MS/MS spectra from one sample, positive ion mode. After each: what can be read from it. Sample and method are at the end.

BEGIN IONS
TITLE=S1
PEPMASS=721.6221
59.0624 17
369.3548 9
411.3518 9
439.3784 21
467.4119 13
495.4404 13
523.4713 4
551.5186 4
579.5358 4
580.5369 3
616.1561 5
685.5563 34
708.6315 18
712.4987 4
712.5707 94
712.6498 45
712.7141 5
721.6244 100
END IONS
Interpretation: No confident match or formula. RT = 573 s

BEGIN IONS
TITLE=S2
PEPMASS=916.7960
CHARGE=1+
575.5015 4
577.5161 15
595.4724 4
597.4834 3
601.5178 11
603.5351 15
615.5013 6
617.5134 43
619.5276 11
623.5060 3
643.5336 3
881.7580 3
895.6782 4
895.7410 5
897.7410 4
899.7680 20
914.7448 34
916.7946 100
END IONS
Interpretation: Fragment formulas: 899.7680 C57H103O7+, 617.5134 C39H69O5+, 577.5161 C37H69O4+. C57H106NO7+; most likely C57H102O7 as [M+NH4]+. No structure assigned. RT = 579 s

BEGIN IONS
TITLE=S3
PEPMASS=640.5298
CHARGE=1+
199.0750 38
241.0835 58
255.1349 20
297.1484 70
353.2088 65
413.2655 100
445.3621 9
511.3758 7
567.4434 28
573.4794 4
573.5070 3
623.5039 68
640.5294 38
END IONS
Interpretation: Fragment formulas: 623.5039 C41H67O4+, 567.4434 C37H59O4+, 511.3758 C33H51O4+, 413.2655 C26H37O4+, 297.1484 C19H21O3+, 199.0750 C13H11O2+. C41H70NO4+; most likely C41H66O4 as [M+NH4]+. No structure assigned. RT = 580 s

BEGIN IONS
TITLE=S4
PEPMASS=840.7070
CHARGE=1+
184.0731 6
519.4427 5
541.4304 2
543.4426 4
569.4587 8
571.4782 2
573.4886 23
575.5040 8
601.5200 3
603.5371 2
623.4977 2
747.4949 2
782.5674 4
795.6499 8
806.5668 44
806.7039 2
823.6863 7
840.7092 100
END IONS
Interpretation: Fragment formulas: 795.6499 C51H87O6+, 575.5040 C37H67O4+, 573.4886 C37H65O4+, 569.4587 C37H61O4+. [M+NH4]+ of TG 50:6, C53H90O6 (rule-based lipid annotation). RT = 583 s

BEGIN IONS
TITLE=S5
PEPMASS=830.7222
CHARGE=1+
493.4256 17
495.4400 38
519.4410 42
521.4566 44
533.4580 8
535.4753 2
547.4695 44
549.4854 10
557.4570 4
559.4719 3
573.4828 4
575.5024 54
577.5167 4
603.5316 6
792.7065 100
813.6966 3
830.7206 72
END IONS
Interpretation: The ion is C52H96NO6+. Class: Glycerolipids. RT = 593 s

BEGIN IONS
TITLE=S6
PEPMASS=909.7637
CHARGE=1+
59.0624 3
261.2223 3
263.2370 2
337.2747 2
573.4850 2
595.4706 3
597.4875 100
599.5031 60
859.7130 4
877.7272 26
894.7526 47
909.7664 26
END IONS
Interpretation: The ion is C57H101N2O6+. This ion alone may not settle the call. RT = 594 s

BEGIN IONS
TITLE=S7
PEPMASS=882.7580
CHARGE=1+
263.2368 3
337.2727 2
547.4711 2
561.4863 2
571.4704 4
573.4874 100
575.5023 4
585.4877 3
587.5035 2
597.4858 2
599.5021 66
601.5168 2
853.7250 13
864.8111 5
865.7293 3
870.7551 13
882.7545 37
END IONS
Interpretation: Assigned ions: 853.7250 C55H97O6+, 599.5021 C39H67O4+, 573.4874 C37H65O4+. [M+NH4]+ of TG 53:6, C56H96O6 (rule-based lipid annotation). RT = 601 s

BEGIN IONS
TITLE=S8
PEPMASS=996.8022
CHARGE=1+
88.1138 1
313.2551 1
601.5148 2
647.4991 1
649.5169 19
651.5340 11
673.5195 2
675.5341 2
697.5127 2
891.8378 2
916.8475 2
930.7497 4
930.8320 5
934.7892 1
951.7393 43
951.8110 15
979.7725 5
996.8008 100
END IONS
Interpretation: Peaks explained: 979.7725 C65H103O6+, 951.7393 C63H99O6+, 651.5340 C43H71O4+, 649.5169 C43H69O4+. The ion is C65H106NO6+. RT = 614 s

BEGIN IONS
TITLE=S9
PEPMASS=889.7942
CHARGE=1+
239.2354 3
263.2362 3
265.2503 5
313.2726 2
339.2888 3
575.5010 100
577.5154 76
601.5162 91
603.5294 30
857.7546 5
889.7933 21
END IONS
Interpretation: The ion is C55H105N2O6+. This ion alone may not settle the call. RT = 627 s

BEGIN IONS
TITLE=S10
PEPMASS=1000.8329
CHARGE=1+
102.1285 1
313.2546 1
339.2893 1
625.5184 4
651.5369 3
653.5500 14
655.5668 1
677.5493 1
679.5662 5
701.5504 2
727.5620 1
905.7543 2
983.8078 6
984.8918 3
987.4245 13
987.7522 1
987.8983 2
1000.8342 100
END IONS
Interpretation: Assigned ions: 983.8078 C65H107O6+, 701.5504 C47H73O4+, 679.5662 C45H75O4+, 653.5500 C43H73O4+, 651.5369 C43H71O4+, 625.5184 C41H69O4+. Lipid: TG 62:10 (C65H106O6, [M+NH4]+). Only the total of carbons and double bonds is known. RT = 630 s

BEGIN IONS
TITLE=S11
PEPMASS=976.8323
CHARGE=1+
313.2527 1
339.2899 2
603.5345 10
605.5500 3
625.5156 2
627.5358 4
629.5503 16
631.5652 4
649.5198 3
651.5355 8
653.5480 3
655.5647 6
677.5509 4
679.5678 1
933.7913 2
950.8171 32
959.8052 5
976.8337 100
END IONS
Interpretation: Fragment formulas: 950.8171 C61H108NO6+, 629.5503 C41H73O4+, 603.5345 C39H71O4+. The ion is C63H110NO6+. Class: Glycerolipids. RT = 635 s

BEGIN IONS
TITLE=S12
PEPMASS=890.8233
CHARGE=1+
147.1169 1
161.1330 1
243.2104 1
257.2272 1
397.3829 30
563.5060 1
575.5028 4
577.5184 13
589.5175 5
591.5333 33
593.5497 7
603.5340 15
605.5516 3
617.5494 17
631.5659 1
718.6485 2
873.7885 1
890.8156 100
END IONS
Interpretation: Fragments: 617.5494 C40H73O4+, 603.5340 C39H71O4+, 591.5333 C38H71O4+, 397.3829 C29H49+. C56H108NO6+; most likely C56H104O6 as [M+NH4]+. No structure assigned. Class: Glycerolipids. RT = 650 s

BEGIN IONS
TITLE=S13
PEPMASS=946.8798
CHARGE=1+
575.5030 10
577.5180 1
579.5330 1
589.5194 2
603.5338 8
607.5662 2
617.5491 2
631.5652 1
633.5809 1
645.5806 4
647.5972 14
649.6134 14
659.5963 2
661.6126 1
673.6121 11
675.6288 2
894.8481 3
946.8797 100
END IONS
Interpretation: Peaks explained: 673.6121 C44H81O4+, 649.6134 C42H81O4+, 647.5972 C42H79O4+, 575.5030 C37H67O4+. The ion is C60H116NO6+. RT = 676 s

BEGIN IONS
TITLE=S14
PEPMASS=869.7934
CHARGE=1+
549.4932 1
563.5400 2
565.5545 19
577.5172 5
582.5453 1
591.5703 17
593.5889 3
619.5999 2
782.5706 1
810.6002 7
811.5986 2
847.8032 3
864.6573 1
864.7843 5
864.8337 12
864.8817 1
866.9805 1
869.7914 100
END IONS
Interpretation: Ion formula probably C55H106NaO5+. RT = 678 s

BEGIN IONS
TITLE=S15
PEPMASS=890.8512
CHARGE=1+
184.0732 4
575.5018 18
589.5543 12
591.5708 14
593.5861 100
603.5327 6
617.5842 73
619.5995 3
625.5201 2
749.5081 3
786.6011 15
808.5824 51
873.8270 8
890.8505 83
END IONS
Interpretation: Peaks explained: 617.5842 C41H77O3+, 593.5861 C39H77O3+, 591.5708 C39H75O3+. Ion formula probably C57H112NO5+. RT = 680 s

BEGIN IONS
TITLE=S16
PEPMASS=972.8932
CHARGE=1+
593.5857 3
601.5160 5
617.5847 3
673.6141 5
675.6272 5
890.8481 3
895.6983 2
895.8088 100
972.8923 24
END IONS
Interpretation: C62H118NO6+; most likely C62H114O6 as [M+NH4]+. No structure assigned. Class: Glycerolipids. RT = 681 s

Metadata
Organism: Mus musculus
Preparation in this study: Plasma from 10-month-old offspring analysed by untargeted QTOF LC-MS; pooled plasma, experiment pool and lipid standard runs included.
Time: 10 months
Material: plasma
Treatment: maternal control diet, no BPA
Dataset: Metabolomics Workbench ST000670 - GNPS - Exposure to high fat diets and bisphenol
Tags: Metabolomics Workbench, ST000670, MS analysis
